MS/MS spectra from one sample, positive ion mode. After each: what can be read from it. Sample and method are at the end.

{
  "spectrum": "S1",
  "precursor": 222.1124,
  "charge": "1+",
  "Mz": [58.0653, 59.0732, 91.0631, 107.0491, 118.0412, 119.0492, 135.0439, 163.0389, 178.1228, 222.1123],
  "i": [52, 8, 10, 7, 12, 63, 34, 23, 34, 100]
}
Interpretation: Composition C12H16NO3+; not identified further. RT 374 s.
Peaks: 58.0653 = C3H8N+ | 107.0491 = C7H7O+ | 118.0412 = C8H6O+• | 119.0492 = C8H7O+ | 135.0439 = C8H7O2+ | 163.0389 = C9H7O3+ | 178.1228 = C11H16NO+ | 222.1123 = C12H16NO3+ precursor

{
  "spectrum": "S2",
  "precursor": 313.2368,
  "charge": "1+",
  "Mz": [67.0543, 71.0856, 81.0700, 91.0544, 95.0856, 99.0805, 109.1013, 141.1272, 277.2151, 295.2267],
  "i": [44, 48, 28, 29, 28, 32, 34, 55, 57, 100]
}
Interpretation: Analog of FA 18:3;O; mass difference +18.0106, +H2O. That gives C18H33O4+. The link is tentative. RT 365 s.
Peaks: 67.0543 = C5H7+ | 71.0856 = C5H11+ | 81.0700 = C6H9+ | 91.0544 = C7H7+ | 95.0856 = C7H11+ | 99.0805 = C6H11O+ | 109.1013 = C8H13+ | 141.1272 = C9H17O+ | 277.2151 = C18H29O2+ | 295.2267 = C18H31O3+

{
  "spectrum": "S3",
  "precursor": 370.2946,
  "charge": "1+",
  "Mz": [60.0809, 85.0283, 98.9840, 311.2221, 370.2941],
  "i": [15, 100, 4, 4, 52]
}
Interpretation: Fragments are those of a acylcarnitine. Mass fits CAR 14:1, C21H39NO4, as [M+H]+. RT 385 s.
Peaks: 60.0809 = C3H10N+ | 85.0283 = C4H5O2+ | 370.2941 = C21H40NO4+ precursor

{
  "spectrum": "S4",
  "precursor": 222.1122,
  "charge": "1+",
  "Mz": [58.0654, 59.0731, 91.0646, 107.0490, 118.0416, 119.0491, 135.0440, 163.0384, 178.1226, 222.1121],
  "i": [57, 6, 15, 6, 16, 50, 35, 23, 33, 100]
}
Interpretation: Composition C12H16NO3+; not identified further. RT 382 s.
Peaks: 58.0654 = C3H8N+ | 107.0490 = C7H7O+ | 118.0416 = C8H6O+• | 119.0491 = C8H7O+ | 135.0440 = C8H7O2+ | 163.0384 = C9H7O3+ | 178.1226 = C11H16NO+ | 222.1121 = C12H16NO3+ precursor

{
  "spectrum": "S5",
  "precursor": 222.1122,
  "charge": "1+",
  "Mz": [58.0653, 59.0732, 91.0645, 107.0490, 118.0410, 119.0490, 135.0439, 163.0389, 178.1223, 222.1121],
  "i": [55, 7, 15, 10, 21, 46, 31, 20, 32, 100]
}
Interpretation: Composition C12H16NO3+; not identified further. RT 379 s.
Peaks: 58.0653 = C3H8N+ | 107.0490 = C7H7O+ | 118.0410 = C8H6O+• | 119.0490 = C8H7O+ | 135.0439 = C8H7O2+ | 163.0389 = C9H7O3+ | 178.1223 = C11H16NO+ | 222.1121 = C12H16NO3+ precursor

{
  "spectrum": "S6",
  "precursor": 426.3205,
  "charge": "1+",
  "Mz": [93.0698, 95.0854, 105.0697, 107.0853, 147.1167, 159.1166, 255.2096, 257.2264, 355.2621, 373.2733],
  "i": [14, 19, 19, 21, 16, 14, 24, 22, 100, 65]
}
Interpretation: [M+NH4]+ of C24H40O5. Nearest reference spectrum cholic acid, CC(CCC(=O)O)C1CCC2C3C(O)CC4CC(O)CCC4(C)C3CC(O)C12C; the fit is partial, so an isomer is as likely. RT 377 s.
Peaks: 93.0698 = C7H9+ | 95.0854 = C7H11+ | 105.0697 = C8H9+ | 107.0853 = C8H11+ | 147.1167 = C11H15+ | 159.1166 = C12H15+ | 355.2621 = C24H35O2+ | 373.2733 = C24H37O3+

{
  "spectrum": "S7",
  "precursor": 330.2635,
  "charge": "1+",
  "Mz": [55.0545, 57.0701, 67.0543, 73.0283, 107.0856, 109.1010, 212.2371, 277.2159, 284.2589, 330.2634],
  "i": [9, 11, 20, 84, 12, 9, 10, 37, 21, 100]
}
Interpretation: Composition C18H36NO4+; not identified further. RT 381 s.
Peaks: 55.0545 = C4H7+ | 57.0701 = C4H9+ | 67.0543 = C5H7+ | 73.0283 = C3H5O2+ | 107.0856 = C8H11+ | 109.1010 = C8H13+ | 212.2371 = C14H30N+ | 277.2159 = C18H29O2+ | 284.2589 = C17H34NO2+ | 330.2634 = C18H36NO4+ precursor

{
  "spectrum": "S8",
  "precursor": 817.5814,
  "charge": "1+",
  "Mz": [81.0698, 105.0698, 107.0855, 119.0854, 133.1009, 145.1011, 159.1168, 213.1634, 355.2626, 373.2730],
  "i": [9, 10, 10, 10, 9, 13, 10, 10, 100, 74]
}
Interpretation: Composition C48H81O10+; not identified further. RT 371 s.
Peaks: 81.0698 = C6H9+ | 105.0698 = C8H9+ | 107.0855 = C8H11+ | 119.0854 = C9H11+ | 133.1009 = C10H13+ | 145.1011 = C11H13+ | 159.1168 = C12H15+ | 213.1634 = C16H21+ | 355.2626 = C24H35O2+ | 373.2730 = C24H37O3+
Chance of each structure for C24H40O5 [2M+H]+: cholic acid, CC(CCC(=O)O)C1CCC2C3C(O)CC4CC(O)CCC4(C)C3CC(O)C12C: 0.30 | not listed: 0.70

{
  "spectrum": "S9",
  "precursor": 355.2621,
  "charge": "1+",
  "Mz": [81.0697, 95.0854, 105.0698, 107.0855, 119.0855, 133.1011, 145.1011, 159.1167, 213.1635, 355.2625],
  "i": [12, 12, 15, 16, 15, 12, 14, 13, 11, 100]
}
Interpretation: Composition C24H35O2+; not identified further. Likely class: Steroids and steroid derivatives. May be an in-source fragment. RT 371 s.
Peaks: 81.0697 = C6H9+ | 95.0854 = C7H11+ | 105.0698 = C8H9+ | 107.0855 = C8H11+ | 119.0855 = C9H11+ | 133.1011 = C10H13+ | 145.1011 = C11H13+ | 159.1167 = C12H15+ | 213.1635 = C16H21+ | 355.2625 = C24H35O2+ precursor

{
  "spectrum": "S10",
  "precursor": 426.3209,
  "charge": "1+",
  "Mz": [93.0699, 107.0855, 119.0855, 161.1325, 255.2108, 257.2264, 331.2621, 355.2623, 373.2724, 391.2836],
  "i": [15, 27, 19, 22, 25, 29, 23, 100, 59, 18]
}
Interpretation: Level 3: related to the [M+NH4]+ ion of trihydroxycholestanoic acid, CC(CCCC(C)C1CCC2C3C(O)CC4CC(O)CCC4(C)C3CC(O)C12C)C(=O)O, with -C3H6 (-42.0470 Da). That gives C24H40O5 ([M+NH4]+). The link is tentative. RT 380 s.
Peaks: 93.0699 = C7H9+ | 107.0855 = C8H11+ | 119.0855 = C9H11+ | 161.1325 = C12H17+ | 355.2623 = C24H35O2+ | 373.2724 = C24H37O3+ | 391.2836 = C24H39O4+

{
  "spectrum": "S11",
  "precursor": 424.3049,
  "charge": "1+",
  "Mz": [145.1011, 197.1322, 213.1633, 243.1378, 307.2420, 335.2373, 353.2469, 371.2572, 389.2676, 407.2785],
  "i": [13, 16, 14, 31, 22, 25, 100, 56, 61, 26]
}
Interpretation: Composition C24H42NO5+; not identified further. RT 351 s.
Peaks: 145.1011 = C11H13+ | 197.1322 = C15H17+ | 213.1633 = C16H21+ | 307.2420 = C23H31+ | 335.2373 = C24H31O+ | 353.2469 = C24H33O2+ | 371.2572 = C24H35O3+ | 389.2676 = C24H37O4+ | 407.2785 = C24H39O5+

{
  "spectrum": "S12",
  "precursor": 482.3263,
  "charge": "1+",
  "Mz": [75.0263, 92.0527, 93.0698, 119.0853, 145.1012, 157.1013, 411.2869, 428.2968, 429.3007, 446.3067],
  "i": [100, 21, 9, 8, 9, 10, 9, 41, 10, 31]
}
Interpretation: Likely formula C27H47NO4S ([M+H]+, ion C27H48NO4S+). RT 355 s.
Peaks: 75.0263 = C3H7S+ | 92.0527 = C3H10NS+ | 93.0698 = C7H9+ | 119.0853 = C9H11+ | 145.1012 = C11H13+ | 157.1013 = C12H13+ | 428.2968 = C27H42NOS+ | 446.3067 = C27H44NO2S+
Chance of each structure for C27H47NO4S [M+H]+: CSCCNC(=O)CCC(C)C1CCC2C3C(O)CC4CC(O)CCC4(C)C3CC(O)C12C: 0.45 | CSCCNC(=O)CCC(C)C1CCC2C3C(O)C(O)C4CC(O)CCC4(C)C3CCC12C: 0.14 | CSCCNC(=O)CCC(C)C1C(O)CC2C3C(O)CC4CC(O)CCC4(C)C3CCC21C (in silico): 0.03 | not listed: 0.38

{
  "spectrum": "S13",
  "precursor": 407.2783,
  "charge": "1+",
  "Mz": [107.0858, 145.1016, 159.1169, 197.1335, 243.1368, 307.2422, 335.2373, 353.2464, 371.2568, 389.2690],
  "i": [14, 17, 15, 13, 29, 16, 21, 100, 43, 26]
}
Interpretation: [M+H]+ of 3-alpha-7-beta-12-keto (C24H38O5); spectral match. CC(CCC(=O)O)C1CCC2C3C(O)CC4CC(O)CCC4(C)C3CC(=O)C12C May be an in-source fragment of S11. RT 352 s.
Peaks: 107.0858 = C8H11+ | 145.1016 = C11H13+ | 159.1169 = C12H15+ | 307.2422 = C23H31+ | 335.2373 = C24H31O+ | 353.2464 = C24H33O2+ | 371.2568 = C24H35O3+ | 389.2690 = C24H37O4+

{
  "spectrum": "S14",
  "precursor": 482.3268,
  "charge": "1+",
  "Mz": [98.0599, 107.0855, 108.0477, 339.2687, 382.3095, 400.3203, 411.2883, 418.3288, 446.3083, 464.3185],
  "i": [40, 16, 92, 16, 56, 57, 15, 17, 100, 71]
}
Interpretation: Likely formula C27H47NO4S ([M+H]+, ion C27H48NO4S+). RT 363 s.
Peaks: 98.0599 = C5H8NO+ | 107.0855 = C8H11+ | 108.0477 = C3H10NOS+ | 339.2687 = C24H35O+ | 382.3095 = C26H40NO+ | 400.3203 = C26H42NO2+ | 446.3083 = C27H44NO2S+ | 464.3185 = C27H46NO3S+
Chance of each structure for C27H47NO4S [M+H]+: CC(CCC(=O)NCCS(C)=O)C1CCC2C3C(O)CC4CC(O)CCC4(C)C3CCC12C: 0.27 | CC(CCC(=O)NCCS(C)=O)C1CCC2C3CCC4CC(O)CCC4(C)C3CC(O)C12C: 0.11 | CC(CCC(=O)NCCS(C)=O)C1CCC2C3CC(O)C4CC(O)CCC4(C)C3CCC12C (in silico): 0.06 | not listed: 0.56

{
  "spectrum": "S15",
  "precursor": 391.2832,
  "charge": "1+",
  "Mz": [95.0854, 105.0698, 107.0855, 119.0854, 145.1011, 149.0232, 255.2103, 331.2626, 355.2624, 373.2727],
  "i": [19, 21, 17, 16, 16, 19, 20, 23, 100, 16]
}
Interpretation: Composition C24H39O4+; not identified further. RT 370 s.
Peaks: 95.0854 = C7H11+ | 105.0698 = C8H9+ | 107.0855 = C8H11+ | 119.0854 = C9H11+ | 145.1011 = C11H13+ | 149.0232 = C8H5O3+ | 255.2103 = C19H27+ | 331.2626 = C22H35O2+ | 355.2624 = C24H35O2+ | 373.2727 = C24H37O3+

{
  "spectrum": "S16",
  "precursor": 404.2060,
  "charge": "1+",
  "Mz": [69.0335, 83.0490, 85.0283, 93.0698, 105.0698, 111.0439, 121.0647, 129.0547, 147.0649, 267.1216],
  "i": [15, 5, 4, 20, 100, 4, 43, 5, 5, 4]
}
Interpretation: Likely formula C22H26O6 ([M+NH4]+, ion C22H30NO6+). RT 362 s.
Peaks: 69.0335 = C4H5O+ | 83.0490 = C5H7O+ | 85.0283 = C4H5O2+ | 93.0698 = C7H9+ | 105.0698 = C8H9+ | 121.0647 = C8H9O+ | 129.0547 = C6H9O3+ | 147.0649 = C6H11O4+ | 267.1216 = C14H19O5+
Chance of each structure for C22H26O6 [M+NH4]+: Cc1ccc(C2OC3COC(c4ccc(C)cc4)OC3C(C(O)CO)O2)cc1: 0.47 | Cc1ccc(C2OCC(C(O)C(O)C3COC(c4ccc(C)cc4)O3)O2)cc1: 0.09 | Cc1ccccc1C1OC2COC(c3ccccc3C)OC2C(C(O)CO)O1: 0.04 | Cc1ccc(C2OCC(C3OC(c4ccc(C)cc4)OC3C(O)CO)O2)cc1: 0.03 | not listed: 0.37

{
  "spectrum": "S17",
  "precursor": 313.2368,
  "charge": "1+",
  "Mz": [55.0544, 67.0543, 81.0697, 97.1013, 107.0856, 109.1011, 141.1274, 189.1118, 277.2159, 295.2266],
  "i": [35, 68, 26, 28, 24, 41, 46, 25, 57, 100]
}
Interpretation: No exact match. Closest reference: FA 18:2;O ([M+H]+ 297.2424), shifted by +15.9949 (+O). Ion C18H33O4+, neutral C18H32O4. Reads as an extra oxygen (hydroxylated or oxidized form). The formula is firmer than the structure. RT 357 s.
Peaks: 55.0544 = C4H7+ | 67.0543 = C5H7+ | 81.0697 = C6H9+ | 97.1013 = C7H13+ | 107.0856 = C8H11+ | 109.1011 = C8H13+ | 189.1118 = C9H17O4+ | 277.2159 = C18H29O2+ | 295.2266 = C18H31O3+

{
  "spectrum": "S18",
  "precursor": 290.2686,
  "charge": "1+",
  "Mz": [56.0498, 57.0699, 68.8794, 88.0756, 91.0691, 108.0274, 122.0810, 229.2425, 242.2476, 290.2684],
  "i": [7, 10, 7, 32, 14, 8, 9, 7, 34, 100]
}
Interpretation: Composition C16H36NO3+; not identified further. RT 366 s.
Peaks: 56.0498 = C3H6N+ | 57.0699 = C4H9+ | 88.0756 = C4H10NO+ | 122.0810 = C4H12NO3+ | 242.2476 = C15H32NO+ | 290.2684 = C16H36NO3+ precursor
Chance of each structure for C16H35NO3 [M+H]+: N,N-bis(2-hydroxyethyl)dodecan-1-amine oxide, CCCCCCCCCCCC[N+]([O-])(CCO)CCO: 0.52 | not listed: 0.48

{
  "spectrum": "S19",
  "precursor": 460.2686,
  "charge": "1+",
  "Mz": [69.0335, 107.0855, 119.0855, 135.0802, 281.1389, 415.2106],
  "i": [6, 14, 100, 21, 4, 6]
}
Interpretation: Precursor ion composition C26H38NO6+; no structure assigned. RT 388 s.
Peaks: 69.0335 = C4H5O+ | 107.0855 = C8H11+ | 119.0855 = C9H11+ | 135.0802 = C9H11O+ | 415.2106 = C24H31O6+

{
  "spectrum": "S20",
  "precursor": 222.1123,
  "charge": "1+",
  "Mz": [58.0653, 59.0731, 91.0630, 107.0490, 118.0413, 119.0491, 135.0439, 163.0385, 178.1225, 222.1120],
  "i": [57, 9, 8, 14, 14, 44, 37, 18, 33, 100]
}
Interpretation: Composition C12H16NO3+; not identified further. RT 386 s.
Peaks: 58.0653 = C3H8N+ | 107.0490 = C7H7O+ | 118.0413 = C8H6O+• | 119.0491 = C8H7O+ | 135.0439 = C8H7O2+ | 163.0385 = C9H7O3+ | 178.1225 = C11H16NO+ | 222.1120 = C12H16NO3+ precursor

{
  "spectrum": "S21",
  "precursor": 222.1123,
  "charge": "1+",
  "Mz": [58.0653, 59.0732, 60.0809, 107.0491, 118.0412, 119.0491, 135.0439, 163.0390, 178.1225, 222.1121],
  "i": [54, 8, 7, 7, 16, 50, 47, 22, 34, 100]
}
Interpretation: Composition C12H16NO3+; not identified further. RT 364 s.
Peaks: 58.0653 = C3H8N+ | 60.0809 = C3H10N+ | 107.0491 = C7H7O+ | 118.0412 = C8H6O+• | 119.0491 = C8H7O+ | 135.0439 = C8H7O2+ | 163.0390 = C9H7O3+ | 178.1225 = C11H16NO+ | 222.1121 = C12H16NO3+ precursor

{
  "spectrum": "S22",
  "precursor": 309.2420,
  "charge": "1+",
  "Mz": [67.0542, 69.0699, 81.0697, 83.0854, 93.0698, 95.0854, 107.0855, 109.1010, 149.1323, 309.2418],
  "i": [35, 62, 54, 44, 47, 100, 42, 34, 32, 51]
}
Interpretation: Composition C19H33O3+; not identified further. RT 355 s.
Peaks: 67.0542 = C5H7+ | 69.0699 = C5H9+ | 81.0697 = C6H9+ | 83.0854 = C6H11+ | 93.0698 = C7H9+ | 95.0854 = C7H11+ | 107.0855 = C8H11+ | 109.1010 = C8H13+ | 149.1323 = C11H17+ | 309.2418 = C19H33O3+ precursor

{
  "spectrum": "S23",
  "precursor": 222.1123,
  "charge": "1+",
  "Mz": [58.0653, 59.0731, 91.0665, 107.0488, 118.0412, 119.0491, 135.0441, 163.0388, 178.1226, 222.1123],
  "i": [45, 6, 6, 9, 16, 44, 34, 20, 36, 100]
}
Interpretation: Composition C12H16NO3+; not identified further. RT 361 s.
Peaks: 58.0653 = C3H8N+ | 107.0488 = C7H7O+ | 118.0412 = C8H6O+• | 119.0491 = C8H7O+ | 135.0441 = C8H7O2+ | 163.0388 = C9H7O3+ | 178.1226 = C11H16NO+ | 222.1123 = C12H16NO3+ precursor

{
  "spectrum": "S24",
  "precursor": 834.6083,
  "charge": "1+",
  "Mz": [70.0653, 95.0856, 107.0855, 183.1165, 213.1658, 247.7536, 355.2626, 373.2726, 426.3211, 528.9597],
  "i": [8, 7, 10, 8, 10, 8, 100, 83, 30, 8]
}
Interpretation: Composition C48H84NO10+; not identified further. RT 373 s.
Peaks: 95.0856 = C7H11+ | 107.0855 = C8H11+ | 183.1165 = C14H15+ | 355.2626 = C24H35O2+ | 373.2726 = C24H37O3+ | 426.3211 = C24H44NO5+

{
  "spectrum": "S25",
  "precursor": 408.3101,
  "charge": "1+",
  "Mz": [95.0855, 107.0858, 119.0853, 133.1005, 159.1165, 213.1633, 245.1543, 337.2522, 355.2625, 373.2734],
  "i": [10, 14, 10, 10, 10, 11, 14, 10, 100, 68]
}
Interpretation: Composition C24H42NO4+; not identified further. Likely class: Steroids and steroid derivatives. RT 369 s.
Peaks: 95.0855 = C7H11+ | 107.0858 = C8H11+ | 119.0853 = C9H11+ | 133.1005 = C10H13+ | 159.1165 = C12H15+ | 213.1633 = C16H21+ | 337.2522 = C24H33O+ | 355.2625 = C24H35O2+ | 373.2734 = C24H37O3+
Chance of each structure for C24H38O4 [M+NH4]+: Apocholic acid, CC(CCC(=O)O)C1CCC2=C3CCC4CC(O)CCC4(C)C3CC(O)C21C: 0.37 | 7alpha-hydroxy-3-oxo-5beta-cholan-24-oate, CC(CCC(=O)O)C1CCC2C3C(O)CC4CC(=O)CCC4(C)C3CCC12C: 0.07 | not listed: 0.56

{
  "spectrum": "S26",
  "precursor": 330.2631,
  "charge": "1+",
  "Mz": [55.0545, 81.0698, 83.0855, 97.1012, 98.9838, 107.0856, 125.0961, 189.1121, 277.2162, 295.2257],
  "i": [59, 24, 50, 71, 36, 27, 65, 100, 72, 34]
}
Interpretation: Likely formula C18H32O4 ([M+NH4]+, ion C18H36NO4+). RT 389 s.
Peaks: 55.0545 = C4H7+ | 81.0698 = C6H9+ | 83.0855 = C6H11+ | 97.1012 = C7H13+ | 107.0856 = C8H11+ | 125.0961 = C8H13O+ | 189.1121 = C9H17O4+ | 277.2162 = C18H29O2+ | 295.2257 = C18H31O3+

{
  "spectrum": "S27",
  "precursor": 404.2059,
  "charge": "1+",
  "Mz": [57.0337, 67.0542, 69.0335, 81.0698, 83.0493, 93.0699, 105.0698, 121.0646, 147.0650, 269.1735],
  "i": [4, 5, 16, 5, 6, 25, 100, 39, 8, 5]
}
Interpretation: Likely formula C22H26O6 ([M+NH4]+, ion C22H30NO6+). RT 388 s.
Peaks: 57.0337 = C3H5O+ | 67.0542 = C5H7+ | 69.0335 = C4H5O+ | 81.0698 = C6H9+ | 83.0493 = C5H7O+ | 93.0699 = C7H9+ | 105.0698 = C8H9+ | 121.0646 = C8H9O+ | 147.0650 = C6H11O4+ | 269.1735 = C15H25O4+
Chance of each structure for C22H26O6 [M+NH4]+: Cc1ccc(C2OC3COC(c4ccc(C)cc4)OC3C(C(O)CO)O2)cc1: 0.47 | Cc1ccc(C2OCC(C(O)C(O)C3COC(c4ccc(C)cc4)O3)O2)cc1: 0.09 | Cc1ccccc1C1OC2COC(c3ccccc3C)OC2C(C(O)CO)O1: 0.04 | Cc1ccc(C2OCC(C3OC(c4ccc(C)cc4)OC3C(O)CO)O2)cc1: 0.03 | not listed: 0.37

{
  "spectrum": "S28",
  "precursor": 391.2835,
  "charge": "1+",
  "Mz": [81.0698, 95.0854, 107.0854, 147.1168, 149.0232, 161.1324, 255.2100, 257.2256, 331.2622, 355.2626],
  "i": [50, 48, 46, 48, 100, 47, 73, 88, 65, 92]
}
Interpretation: Composition C24H39O4+; not identified further. RT 378 s.
Peaks: 81.0698 = C6H9+ | 95.0854 = C7H11+ | 107.0854 = C8H11+ | 147.1168 = C11H15+ | 149.0232 = C8H5O3+ | 161.1324 = C12H17+ | 255.2100 = C19H27+ | 257.2256 = C19H29+ | 331.2622 = C22H35O2+ | 355.2626 = C24H35O2+

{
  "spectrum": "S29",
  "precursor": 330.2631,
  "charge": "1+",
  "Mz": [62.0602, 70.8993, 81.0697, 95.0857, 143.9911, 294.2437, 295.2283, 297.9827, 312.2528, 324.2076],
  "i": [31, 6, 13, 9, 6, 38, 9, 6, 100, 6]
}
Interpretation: Likely formula C18H35NO4 ([M+H]+, ion C18H36NO4+). RT 375 s.
Peaks: 62.0602 = C2H8NO+ | 81.0697 = C6H9+ | 95.0857 = C7H11+ | 294.2437 = C18H32NO2+ | 312.2528 = C18H34NO3+
Chance of each structure for C18H35NO4 [M+H]+: O=C(O)CCCCCCCCCCCCCCC(=O)NCCO (in silico): 0.14 | not listed: 0.86

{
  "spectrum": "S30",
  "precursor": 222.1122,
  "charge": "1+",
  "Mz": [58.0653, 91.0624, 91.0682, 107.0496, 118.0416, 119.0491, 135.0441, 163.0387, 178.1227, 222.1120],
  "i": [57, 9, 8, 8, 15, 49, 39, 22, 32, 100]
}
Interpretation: Composition C12H16NO3+; not identified further. RT 353 s.
Peaks: 58.0653 = C3H8N+ | 107.0496 = C7H7O+ | 118.0416 = C8H6O+• | 119.0491 = C8H7O+ | 135.0441 = C8H7O2+ | 163.0387 = C9H7O3+ | 178.1227 = C11H16NO+ | 222.1120 = C12H16NO3+ precursor

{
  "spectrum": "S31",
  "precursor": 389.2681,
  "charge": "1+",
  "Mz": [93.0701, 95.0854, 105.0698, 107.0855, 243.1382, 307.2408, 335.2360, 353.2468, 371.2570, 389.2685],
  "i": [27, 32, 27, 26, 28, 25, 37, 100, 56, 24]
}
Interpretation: Composition C24H37O4+; not identified further. RT 349 s.
Peaks: 93.0701 = C7H9+ | 95.0854 = C7H11+ | 105.0698 = C8H9+ | 107.0855 = C8H11+ | 243.1382 = C16H19O2+ | 307.2408 = C23H31+ | 335.2360 = C24H31O+ | 353.2468 = C24H33O2+ | 371.2570 = C24H35O3+ | 389.2685 = C24H37O4+ precursor

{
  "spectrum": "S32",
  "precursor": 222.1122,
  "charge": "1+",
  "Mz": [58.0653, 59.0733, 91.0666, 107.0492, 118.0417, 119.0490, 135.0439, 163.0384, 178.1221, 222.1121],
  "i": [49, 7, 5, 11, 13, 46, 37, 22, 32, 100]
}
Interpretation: Composition C12H16NO3+; not identified further. RT 357 s.
Peaks: 58.0653 = C3H8N+ | 107.0492 = C7H7O+ | 118.0417 = C8H6O+• | 119.0490 = C8H7O+ | 135.0439 = C8H7O2+ | 163.0384 = C9H7O3+ | 178.1221 = C11H16NO+ | 222.1121 = C12H16NO3+ precursor

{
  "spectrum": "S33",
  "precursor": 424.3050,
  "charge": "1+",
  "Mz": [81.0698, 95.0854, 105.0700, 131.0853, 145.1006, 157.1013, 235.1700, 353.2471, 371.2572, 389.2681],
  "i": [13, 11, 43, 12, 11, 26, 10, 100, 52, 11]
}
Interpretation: C24H38O5, [M+NH4]+: 3-Dehydrocholic acid or an isomer (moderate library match). CC(CCC(=O)O)C1CCC2C3C(O)CC4CC(=O)CCC4(C)C3CC(O)C12C. RT 364 s.
Peaks: 81.0698 = C6H9+ | 95.0854 = C7H11+ | 105.0700 = C8H9+ | 131.0853 = C10H11+ | 145.1006 = C11H13+ | 157.1013 = C12H13+ | 353.2471 = C24H33O2+ | 371.2572 = C24H35O3+

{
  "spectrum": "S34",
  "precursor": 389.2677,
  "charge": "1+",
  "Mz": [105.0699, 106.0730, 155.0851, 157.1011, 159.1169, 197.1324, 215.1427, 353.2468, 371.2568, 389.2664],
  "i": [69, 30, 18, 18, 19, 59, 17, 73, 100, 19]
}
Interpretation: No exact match. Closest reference: cholic acid, CC(CCC(=O)O)C1CCC2C3C(O)CC4CC(O)CCC4(C)C3CC(O)C12C ([M+H-H2O]+ 391.2843), shifted by -2.0157 (-H2). That gives C24H37O4+. The link is tentative. RT 361 s.
Peaks: 105.0699 = C8H9+ | 155.0851 = C12H11+ | 157.1011 = C12H13+ | 159.1169 = C12H15+ | 197.1324 = C15H17+ | 353.2468 = C24H33O2+ | 371.2568 = C24H35O3+ | 389.2664 = C24H37O4+ precursor

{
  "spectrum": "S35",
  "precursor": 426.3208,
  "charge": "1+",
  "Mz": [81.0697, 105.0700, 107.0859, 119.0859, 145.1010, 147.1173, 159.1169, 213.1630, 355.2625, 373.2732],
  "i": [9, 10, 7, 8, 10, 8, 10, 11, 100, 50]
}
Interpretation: Neutral formula C24H40O5 ([M+NH4]+); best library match cholic acid, SMILES CC(CCC(=O)O)C1CCC2C3C(O)CC4CC(O)CCC4(C)C3CC(O)C12C. RT 373 s.
Peaks: 81.0697 = C6H9+ | 105.0700 = C8H9+ | 107.0859 = C8H11+ | 119.0859 = C9H11+ | 145.1010 = C11H13+ | 147.1173 = C11H15+ | 159.1169 = C12H15+ | 213.1630 = C16H21+ | 355.2625 = C24H35O2+ | 373.2732 = C24H37O3+

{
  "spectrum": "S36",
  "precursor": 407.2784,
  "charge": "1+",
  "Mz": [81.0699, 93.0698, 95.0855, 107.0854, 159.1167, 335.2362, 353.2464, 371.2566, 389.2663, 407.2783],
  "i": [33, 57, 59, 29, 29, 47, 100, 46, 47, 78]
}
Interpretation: Likely formula C24H38O5 ([M+H]+, ion C24H39O5+). Likely class: Steroids and steroid derivatives. RT 363 s.
Peaks: 81.0699 = C6H9+ | 93.0698 = C7H9+ | 95.0855 = C7H11+ | 107.0854 = C8H11+ | 159.1167 = C12H15+ | 335.2362 = C24H31O+ | 353.2464 = C24H33O2+ | 371.2566 = C24H35O3+ | 407.2783 = C24H39O5+ precursor
Chance of each structure for C24H38O5 [M+H]+: CC(CCC(=O)O)C1CCC2C3C(=O)C(O)C4CC(O)CCC4(C)C3CCC12C: 0.14 | 3alpha,12beta-Dihydroxy-11-oxo-5beta-cholan-24-oic Acid, CC(CCC(=O)O)C1CCC2C3CCC4CC(O)CCC4(C)C3C(=O)C(O)C12C: 0.06 | 7-Ketodeoxycholic acid, CC(CCC(=O)O)C1CCC2C3C(=O)CC4CC(O)CCC4(C)C3CC(O)C12C: 0.04 | CC(CCC(=O)O)C1CCC2C3CCC4CC(O)CCC4(C)C3CC(=O)OC12C: 0.04 | not listed: 0.72

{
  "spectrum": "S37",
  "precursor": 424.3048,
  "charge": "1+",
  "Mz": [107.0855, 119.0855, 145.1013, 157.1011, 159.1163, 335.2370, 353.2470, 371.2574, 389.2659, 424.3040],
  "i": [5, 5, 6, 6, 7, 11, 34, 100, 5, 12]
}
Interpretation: Level 3: C24H38O5 | [M+NH4]+ | 3-Dehydrocholic acid or isomer | CC(CCC(=O)O)C1CCC2C3C(O)CC4CC(=O)CCC4(C)C3CC(O)C12C. RT 367 s.
Peaks: 107.0855 = C8H11+ | 119.0855 = C9H11+ | 145.1013 = C11H13+ | 157.1011 = C12H13+ | 159.1163 = C12H15+ | 335.2370 = C24H31O+ | 353.2470 = C24H33O2+ | 371.2574 = C24H35O3+ | 424.3040 = C24H42NO5+ precursor

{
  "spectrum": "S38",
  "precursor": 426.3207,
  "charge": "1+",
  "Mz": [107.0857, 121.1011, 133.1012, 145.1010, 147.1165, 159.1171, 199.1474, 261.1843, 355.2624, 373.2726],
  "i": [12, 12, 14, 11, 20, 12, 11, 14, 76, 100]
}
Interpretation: Tentative: cholic acid (C24H40O5, [M+NH4]+), CC(CCC(=O)O)C1CCC2C3C(O)CC4CC(O)CCC4(C)C3CC(O)C12C, or a close isomer. RT 354 s.
Peaks: 107.0857 = C8H11+ | 121.1011 = C9H13+ | 133.1012 = C10H13+ | 145.1010 = C11H13+ | 147.1165 = C11H15+ | 159.1171 = C12H15+ | 199.1474 = C15H19+ | 355.2624 = C24H35O2+ | 373.2726 = C24H37O3+

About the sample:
Organism or sample type: Mus musculus
MS platform: Q Exactive
Genotype: Baat knockout
Extract: 70% methanol
Material: liver
Dataset: BAAT knockout mouse metabolome
Repository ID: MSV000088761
